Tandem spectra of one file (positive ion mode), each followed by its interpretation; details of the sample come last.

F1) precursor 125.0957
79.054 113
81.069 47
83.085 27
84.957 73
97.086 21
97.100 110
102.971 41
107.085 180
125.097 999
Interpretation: The ion is C8H13O+. RT = 2.6 min.
Possible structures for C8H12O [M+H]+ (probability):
2,5,5-trimethylcyclopent-2-en-1-one, CC1=CCC(C)(C)C1=O, p=4%
2,3-Dimethyl-2-cyclohexen-1-one, CC1=C(C)C(=O)CCC1, p=4%
3,5-dimethylhexa-2,4-dienal, CC(C)=CC(C)=CC=O, p=3%
CC1=C(C=O)C(C)CC1 (in silico), p=3%
not listed, p=86%
Peak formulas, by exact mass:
79.054: C6H7+ (loss of C2H6O)
81.069: C6H9+ (loss of C2H4O)
83.085: C6H11+ (loss of C2H2O)
97.100: C7H13+ (loss of CO)
107.085: C8H11+ (loss of H2O)
125.097: C8H13O+ precursor

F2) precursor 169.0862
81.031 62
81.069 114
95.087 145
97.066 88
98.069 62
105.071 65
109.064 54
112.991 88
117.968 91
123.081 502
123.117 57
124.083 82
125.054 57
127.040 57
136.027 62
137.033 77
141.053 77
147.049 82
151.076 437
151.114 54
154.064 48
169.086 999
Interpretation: The ion is C9H13O3+. RT = 2.0 min.
Peak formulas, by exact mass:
81.069: C6H9+ (loss of C3H4O3)
105.071: C8H9+ (loss of CH2O2 + H2O)
109.064: C7H9O+ (loss of C2H4O2)
123.081: C8H11O+ (loss of CH2O2)
127.040: C6H7O3+ (loss of C3H6)
151.076: C9H11O2+ (loss of H2O)
169.086: C9H13O3+ precursor

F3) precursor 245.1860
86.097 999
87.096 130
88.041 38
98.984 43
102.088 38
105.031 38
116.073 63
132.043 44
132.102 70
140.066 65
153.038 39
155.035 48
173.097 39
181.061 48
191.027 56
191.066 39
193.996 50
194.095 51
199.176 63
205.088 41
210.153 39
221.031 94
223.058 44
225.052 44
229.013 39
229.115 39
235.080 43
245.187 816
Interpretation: Ion C12H25N2O3+, likely [M+H]+ of C12H24N2O3; structure open. RT = 1.7 min.
Possible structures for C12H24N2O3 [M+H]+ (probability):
Leucylleucine, CC(C)CC(N)C(=O)NC(CC(C)C)C(=O)O, p=26%
H-Leu-Ile-OH, CCC(C)C(NC(=O)C(N)CC(C)C)C(=O)O, p=15%
H-Ile-Leu-OH, CCC(C)C(N)C(=O)NC(CC(C)C)C(=O)O, p=6%
Isoleucylisoleucine, CCC(C)C(N)C(=O)NC(C(=O)O)C(C)CC, p=5%
not listed, p=48%
Peak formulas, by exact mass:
86.097: C5H12N+
132.102: C6H14NO2+
245.187: C12H25N2O3+ precursor

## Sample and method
Source: Homo sapiens
MS platform: maXis
Preparation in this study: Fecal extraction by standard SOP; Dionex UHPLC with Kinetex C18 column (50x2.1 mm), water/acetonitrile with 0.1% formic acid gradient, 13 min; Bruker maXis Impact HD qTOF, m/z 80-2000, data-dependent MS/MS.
Sample: material: feces
Study: Danone fermentation study
